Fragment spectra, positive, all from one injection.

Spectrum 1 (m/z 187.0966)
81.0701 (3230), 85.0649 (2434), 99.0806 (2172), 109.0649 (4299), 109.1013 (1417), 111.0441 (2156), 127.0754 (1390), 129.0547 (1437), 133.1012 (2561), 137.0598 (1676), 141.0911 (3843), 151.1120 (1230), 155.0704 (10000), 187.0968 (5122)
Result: The ion is C9H15O4+. Estimated probability 1.00. Observed at 311 s.
Assigned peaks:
- 187.0968 C9H15O4+ precursor
- 155.0704 C8H11O3+ (loss of CH4O)
- 141.0911 C8H13O2+ (loss of CH2O2)
- 137.0598 C8H9O2+ (loss of CH6O2)
- 129.0547 C6H9O3+ (loss of C3H6O)
- 127.0754 C7H11O2+ (loss of C2H4O2)
- 111.0441 C6H7O2+ (loss of C3H8O2)
- 109.1013 C8H13+ (loss of CH2O4)
- 109.0649 C7H9O+ (loss of C2H6O3)
- 99.0806 C6H11O+ (loss of C3H4O3)
- 85.0649 C5H9O+
- 81.0701 C6H9+

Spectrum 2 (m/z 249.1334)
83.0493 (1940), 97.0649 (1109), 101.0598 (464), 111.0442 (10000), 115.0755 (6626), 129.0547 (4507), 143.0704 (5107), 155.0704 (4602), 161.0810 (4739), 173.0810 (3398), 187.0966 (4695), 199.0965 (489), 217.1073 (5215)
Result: Likely formula C11H20O6 ([M+H]+, ion C11H21O6+). Estimated probability 0.99. Observed at 312 s.
Candidates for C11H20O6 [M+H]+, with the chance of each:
- 6-O-[2-(2-hydroxyethoxy)ethyl] 1-O-methyl hexanedioate, COC(=O)CCCCC(=O)OCCOCCO (in silico) (0.13)
- O=C(O)CCCCCC(=O)OCCOCCO (in silico) (0.04)
- none of these (0.83)
Assigned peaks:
- 217.1073 C10H17O5+ (loss of CH4O)
- 199.0965 C10H15O4+ (loss of CH6O2)
- 187.0966 C9H15O4+ (loss of C2H6O2)
- 173.0810 C8H13O4+ (loss of C3H8O2)
- 161.0810 C7H13O4+ (loss of C4H8O2)
- 155.0704 C8H11O3+ (loss of C3H10O3)
- 143.0704 C7H11O3+
- 129.0547 C6H9O3+
- 115.0755 C6H11O2+
- 111.0442 C6H7O2+
- 101.0598 C5H9O2+
- 97.0649 C6H9O+
- 83.0493 C5H7O+

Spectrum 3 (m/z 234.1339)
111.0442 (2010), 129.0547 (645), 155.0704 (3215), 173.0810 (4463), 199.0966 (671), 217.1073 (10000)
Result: The ion is C10H20NO5+. Estimated probability 1.00. Observed at 320 s.
Assigned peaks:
- 217.1073 C10H17O5+ (loss of NH3)
- 199.0966 C10H15O4+ (loss of H2O + NH3)
- 173.0810 C8H13O4+ (loss of C2H7NO)
- 155.0704 C8H11O3+ (loss of C2H9NO2)
- 129.0547 C6H9O3+
- 111.0442 C6H7O2+

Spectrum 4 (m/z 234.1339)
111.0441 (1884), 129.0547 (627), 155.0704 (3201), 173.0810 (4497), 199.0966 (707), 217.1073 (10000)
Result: The ion is C10H20NO5+. Estimated probability 1.00. Observed at 314 s.
Assigned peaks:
- 217.1073 C10H17O5+ (loss of NH3)
- 199.0966 C10H15O4+ (loss of H2O + NH3)
- 173.0810 C8H13O4+ (loss of C2H7NO)
- 155.0704 C8H11O3+ (loss of C2H9NO2)
- 129.0547 C6H9O3+
- 111.0441 C6H7O2+

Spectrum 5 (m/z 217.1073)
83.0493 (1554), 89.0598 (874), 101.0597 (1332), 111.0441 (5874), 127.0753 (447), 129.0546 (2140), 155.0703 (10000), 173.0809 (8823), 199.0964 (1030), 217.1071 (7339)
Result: The ion is C10H17O5+. Possibly formed in the source. Estimated probability 0.99. Observed at 311 s.
Assigned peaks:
- 217.1071 C10H17O5+ precursor
- 199.0964 C10H15O4+ (loss of H2O)
- 173.0809 C8H13O4+ (loss of C2H4O)
- 155.0703 C8H11O3+ (loss of C2H6O2)
- 129.0546 C6H9O3+ (loss of C4H8O2)
- 127.0753 C7H11O2+ (loss of C3H6O3)
- 111.0441 C6H7O2+
- 101.0597 C5H9O2+
- 89.0598 C4H9O2+
- 83.0493 C5H7O+

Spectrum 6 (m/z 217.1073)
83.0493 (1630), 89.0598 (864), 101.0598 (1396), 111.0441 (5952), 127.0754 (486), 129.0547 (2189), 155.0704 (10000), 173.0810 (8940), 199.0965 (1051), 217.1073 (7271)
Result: The ion is C10H17O5+. Possibly formed in the source. Estimated probability 0.99. Observed at 323 s.
Assigned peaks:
- 217.1073 C10H17O5+ precursor
- 199.0965 C10H15O4+ (loss of H2O)
- 173.0810 C8H13O4+ (loss of C2H4O)
- 155.0704 C8H11O3+ (loss of C2H6O2)
- 129.0547 C6H9O3+ (loss of C4H8O2)
- 127.0754 C7H11O2+ (loss of C3H6O3)
- 111.0441 C6H7O2+
- 101.0598 C5H9O2+
- 89.0598 C4H9O2+
- 83.0493 C5H7O+

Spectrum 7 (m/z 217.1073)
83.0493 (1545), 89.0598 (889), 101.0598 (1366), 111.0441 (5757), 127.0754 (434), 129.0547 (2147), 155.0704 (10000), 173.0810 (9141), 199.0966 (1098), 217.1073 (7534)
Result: The ion is C10H17O5+. Possibly formed in the source. Estimated probability 0.99. Observed at 317 s.
Assigned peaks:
- 217.1073 C10H17O5+ precursor
- 199.0966 C10H15O4+ (loss of H2O)
- 173.0810 C8H13O4+ (loss of C2H4O)
- 155.0704 C8H11O3+ (loss of C2H6O2)
- 129.0547 C6H9O3+ (loss of C4H8O2)
- 127.0754 C7H11O2+ (loss of C3H6O3)
- 111.0441 C6H7O2+
- 101.0598 C5H9O2+
- 89.0598 C4H9O2+
- 83.0493 C5H7O+

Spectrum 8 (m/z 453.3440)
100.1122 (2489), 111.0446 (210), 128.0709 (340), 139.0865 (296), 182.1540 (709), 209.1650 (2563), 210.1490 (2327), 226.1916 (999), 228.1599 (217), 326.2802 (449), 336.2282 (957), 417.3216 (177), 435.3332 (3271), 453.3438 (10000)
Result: The ion is C24H45N4O4+. Class: Lactams. Estimated probability 1.00. Observed at 322 s.
Assigned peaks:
- 453.3438 C24H45N4O4+ precursor
- 435.3332 C24H43N4O3+ (loss of H2O)
- 417.3216 C24H41N4O2+ (loss of 2 H2O)
- 336.2282 C18H30N3O3+
- 326.2802 C18H36N3O2+
- 228.1599 C12H22NO3+
- 226.1916 C12H24N3O+
- 210.1490 C12H20NO2+
- 209.1650 C12H21N2O+
- 182.1540 C11H20NO+
- 139.0865 C7H11N2O+
- 128.0709 C6H10NO2+
- 111.0446 C6H7O2+
- 100.1122 C6H14N+

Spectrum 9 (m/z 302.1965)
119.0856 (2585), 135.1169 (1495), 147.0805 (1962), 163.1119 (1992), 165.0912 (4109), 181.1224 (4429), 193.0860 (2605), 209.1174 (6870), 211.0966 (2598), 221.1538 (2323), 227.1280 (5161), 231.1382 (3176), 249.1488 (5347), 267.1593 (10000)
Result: Likely formula C15H24O5 ([M+NH4]+, ion C15H28NO5+). Estimated probability 0.96. Observed at 321 s.
Assigned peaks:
- 267.1593 C15H23O4+ (loss of H2O + NH3)
- 249.1488 C15H21O3+ (loss of 2 H2O + NH3)
- 231.1382 C15H19O2+ (loss of H9NO3)
- 227.1280 C12H19O4+ (loss of C3H9NO)
- 221.1538 C14H21O2+ (loss of CH7NO3)
- 209.1174 C12H17O3+ (loss of C3H11NO2)
- 181.1224 C11H17O2+
- 165.0912 C10H13O2+
- 163.1119 C11H15O+
- 147.0805 C10H11O+
- 135.1169 C10H15+
- 119.0856 C9H11+

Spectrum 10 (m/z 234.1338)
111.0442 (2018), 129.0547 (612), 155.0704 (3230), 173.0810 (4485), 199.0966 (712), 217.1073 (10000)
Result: The ion is C10H20NO5+. Estimated probability 1.00. Observed at 308 s.
Assigned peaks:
- 217.1073 C10H17O5+ (loss of NH3)
- 199.0966 C10H15O4+ (loss of H2O + NH3)
- 173.0810 C8H13O4+ (loss of C2H7NO)
- 155.0704 C8H11O3+ (loss of C2H9NO2)
- 129.0547 C6H9O3+
- 111.0442 C6H7O2+

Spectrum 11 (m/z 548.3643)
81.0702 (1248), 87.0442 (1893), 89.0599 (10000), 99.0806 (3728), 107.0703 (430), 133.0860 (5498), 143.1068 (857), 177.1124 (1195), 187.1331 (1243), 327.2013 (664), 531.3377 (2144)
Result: Likely formula C24H50O12 ([M+NH4]+, ion C24H54NO12+). Class: Organooxygen compounds. Estimated probability 0.99. Observed at 312 s.
Assigned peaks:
- 531.3377 C24H51O12+ (loss of NH3)
- 327.2013 C14H31O8+
- 187.1331 C10H19O3+
- 177.1124 C8H17O4+
- 143.1068 C8H15O2+
- 133.0860 C6H13O3+
- 107.0703 C4H11O3+
- 99.0806 C6H11O+
- 89.0599 C4H9O2+
- 87.0442 C4H7O2+
- 81.0702 C6H9+

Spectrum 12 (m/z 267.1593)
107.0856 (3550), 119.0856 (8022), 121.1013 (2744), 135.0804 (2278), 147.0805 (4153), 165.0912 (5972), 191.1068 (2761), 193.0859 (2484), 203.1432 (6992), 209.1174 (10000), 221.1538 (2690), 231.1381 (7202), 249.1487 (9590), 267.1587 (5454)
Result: The ion is C15H23O4+. Estimated probability 1.00. Observed at 321 s.
Assigned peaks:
- 267.1587 C15H23O4+ precursor
- 249.1487 C15H21O3+ (loss of H2O)
- 231.1381 C15H19O2+ (loss of 2 H2O)
- 221.1538 C14H21O2+ (loss of CH2O2)
- 209.1174 C12H17O3+ (loss of C3H6O)
- 203.1432 C14H19O+ (loss of CH2O2 + H2O)
- 193.0859 C11H13O3+ (loss of C4H10O)
- 191.1068 C12H15O2+ (loss of C3H8O2)
- 165.0912 C10H13O2+
- 147.0805 C10H11O+
- 135.0804 C9H11O+
- 121.1013 C9H13+
- 119.0856 C9H11+
- 107.0856 C8H11+

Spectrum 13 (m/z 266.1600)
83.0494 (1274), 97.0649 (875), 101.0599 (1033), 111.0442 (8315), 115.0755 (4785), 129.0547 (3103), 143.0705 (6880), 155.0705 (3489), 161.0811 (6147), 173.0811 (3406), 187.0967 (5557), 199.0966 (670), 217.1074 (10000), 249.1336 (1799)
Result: Likely formula C11H20O6 ([M+NH4]+, ion C11H24NO6+). Estimated probability 1.00. Observed at 314 s.
Candidates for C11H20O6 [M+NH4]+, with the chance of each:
- 6-O-[2-(2-hydroxyethoxy)ethyl] 1-O-methyl hexanedioate, COC(=O)CCCCC(=O)OCCOCCO (in silico) (0.15)
- O=C(O)CCCCCC(=O)OCCOCCO (in silico) (0.03)
- none of these (0.82)
Assigned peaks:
- 249.1336 C11H21O6+ (loss of NH3)
- 217.1074 C10H17O5+ (loss of CH7NO)
- 199.0966 C10H15O4+ (loss of CH9NO2)
- 187.0967 C9H15O4+ (loss of C2H9NO2)
- 173.0811 C8H13O4+ (loss of C3H11NO2)
- 161.0811 C7H13O4+
- 155.0705 C8H11O3+
- 143.0705 C7H11O3+
- 129.0547 C6H9O3+
- 115.0755 C6H11O2+
- 111.0442 C6H7O2+
- 101.0599 C5H9O2+
- 97.0649 C6H9O+
- 83.0494 C5H7O+

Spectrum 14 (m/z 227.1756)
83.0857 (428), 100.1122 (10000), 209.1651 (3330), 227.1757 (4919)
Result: The ion is C12H23N2O2+. Estimated probability 1.00. Observed at 317 s.
Assigned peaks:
- 227.1757 C12H23N2O2+ precursor
- 209.1651 C12H21N2O+ (loss of H2O)
- 100.1122 C6H14N+
- 83.0857 C6H11+

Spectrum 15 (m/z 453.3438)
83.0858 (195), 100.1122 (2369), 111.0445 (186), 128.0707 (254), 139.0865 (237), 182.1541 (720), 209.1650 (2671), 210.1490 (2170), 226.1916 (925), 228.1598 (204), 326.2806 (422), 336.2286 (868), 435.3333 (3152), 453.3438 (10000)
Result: The ion is C24H45N4O4+. Class: Lactams. Estimated probability 1.00. Observed at 309 s.
Assigned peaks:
- 453.3438 C24H45N4O4+ precursor
- 435.3333 C24H43N4O3+ (loss of H2O)
- 336.2286 C18H30N3O3+
- 326.2806 C18H36N3O2+
- 228.1598 C12H22NO3+
- 226.1916 C12H24N3O+
- 210.1490 C12H20NO2+
- 209.1650 C12H21N2O+
- 182.1541 C11H20NO+
- 139.0865 C7H11N2O+
- 128.0707 C6H10NO2+
- 111.0445 C6H7O2+
- 100.1122 C6H14N+
- 83.0858 C6H11+

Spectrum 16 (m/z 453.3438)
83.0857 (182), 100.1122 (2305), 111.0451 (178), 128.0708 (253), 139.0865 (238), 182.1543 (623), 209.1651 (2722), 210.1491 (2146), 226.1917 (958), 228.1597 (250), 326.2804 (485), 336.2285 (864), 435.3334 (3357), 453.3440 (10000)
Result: The ion is C24H45N4O4+. Class: Lactams. Estimated probability 1.00. Observed at 315 s.
Assigned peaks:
- 453.3440 C24H45N4O4+ precursor
- 435.3334 C24H43N4O3+ (loss of H2O)
- 336.2285 C18H30N3O3+
- 326.2804 C18H36N3O2+
- 228.1597 C12H22NO3+
- 226.1917 C12H24N3O+
- 210.1491 C12H20NO2+
- 209.1651 C12H21N2O+
- 182.1543 C11H20NO+
- 139.0865 C7H11N2O+
- 128.0708 C6H10NO2+
- 111.0451 C6H7O2+
- 100.1122 C6H14N+
- 83.0857 C6H11+

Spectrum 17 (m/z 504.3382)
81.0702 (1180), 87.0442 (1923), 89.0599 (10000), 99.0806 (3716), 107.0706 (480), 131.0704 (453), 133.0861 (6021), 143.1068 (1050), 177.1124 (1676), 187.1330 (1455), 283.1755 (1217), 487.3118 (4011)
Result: Likely formula C22H46O11 ([M+NH4]+, ion C22H50NO11+). Class: Organooxygen compounds. Estimated probability 0.99. Observed at 306 s.
Assigned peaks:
- 487.3118 C22H47O11+ (loss of NH3)
- 283.1755 C12H27O7+
- 187.1330 C10H19O3+
- 177.1124 C8H17O4+
- 143.1068 C8H15O2+
- 133.0861 C6H13O3+
- 131.0704 C6H11O3+
- 107.0706 C4H11O3+
- 99.0806 C6H11O+
- 89.0599 C4H9O2+
- 87.0442 C4H7O2+
- 81.0702 C6H9+

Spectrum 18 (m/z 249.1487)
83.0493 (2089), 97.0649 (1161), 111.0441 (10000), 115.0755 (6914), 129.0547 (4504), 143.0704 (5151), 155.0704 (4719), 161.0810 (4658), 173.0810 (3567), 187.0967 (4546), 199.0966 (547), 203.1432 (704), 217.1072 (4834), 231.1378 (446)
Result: The ion is C15H21O3+. Estimated probability 1.00. Observed at 322 s.
Assigned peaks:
- 231.1378 C15H19O2+ (loss of H2O)
- 203.1432 C14H19O+ (loss of CH2O2)
- 155.0704 C8H11O3+ (loss of C7H10)
- 143.0704 C7H11O3+
- 129.0547 C6H9O3+
- 115.0755 C6H11O2+
- 111.0441 C6H7O2+
- 97.0649 C6H9O+
- 83.0493 C5H7O+

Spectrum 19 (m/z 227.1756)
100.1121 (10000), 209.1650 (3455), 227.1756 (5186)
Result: The ion is C12H23N2O2+. Estimated probability 1.00. Observed at 311 s.
Assigned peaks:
- 227.1756 C12H23N2O2+ precursor
- 209.1650 C12H21N2O+ (loss of H2O)
- 100.1121 C6H14N+

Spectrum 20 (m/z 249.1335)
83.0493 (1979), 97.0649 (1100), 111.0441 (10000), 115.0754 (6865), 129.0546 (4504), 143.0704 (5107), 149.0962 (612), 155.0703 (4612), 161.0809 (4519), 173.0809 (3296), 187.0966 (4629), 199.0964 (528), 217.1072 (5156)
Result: The ion is C11H21O6+. Estimated probability 1.00. Observed at 307 s.
Assigned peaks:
- 217.1072 C10H17O5+ (loss of CH4O)
- 199.0964 C10H15O4+ (loss of CH6O2)
- 187.0966 C9H15O4+ (loss of C2H6O2)
- 173.0809 C8H13O4+ (loss of C3H8O2)
- 161.0809 C7H13O4+ (loss of C4H8O2)
- 155.0703 C8H11O3+ (loss of C3H10O3)
- 149.0962 C10H13O+
- 143.0704 C7H11O3+
- 129.0546 C6H9O3+
- 115.0754 C6H11O2+
- 111.0441 C6H7O2+
- 97.0649 C6H9O+
- 83.0493 C5H7O+

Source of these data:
Source given for the study: environmental samples
MS platform: Q Exactive
Setting: coral reef
Material: reef water dissolved organic matter
Dataset: Moorea2021 Diel PearlJam Recharge
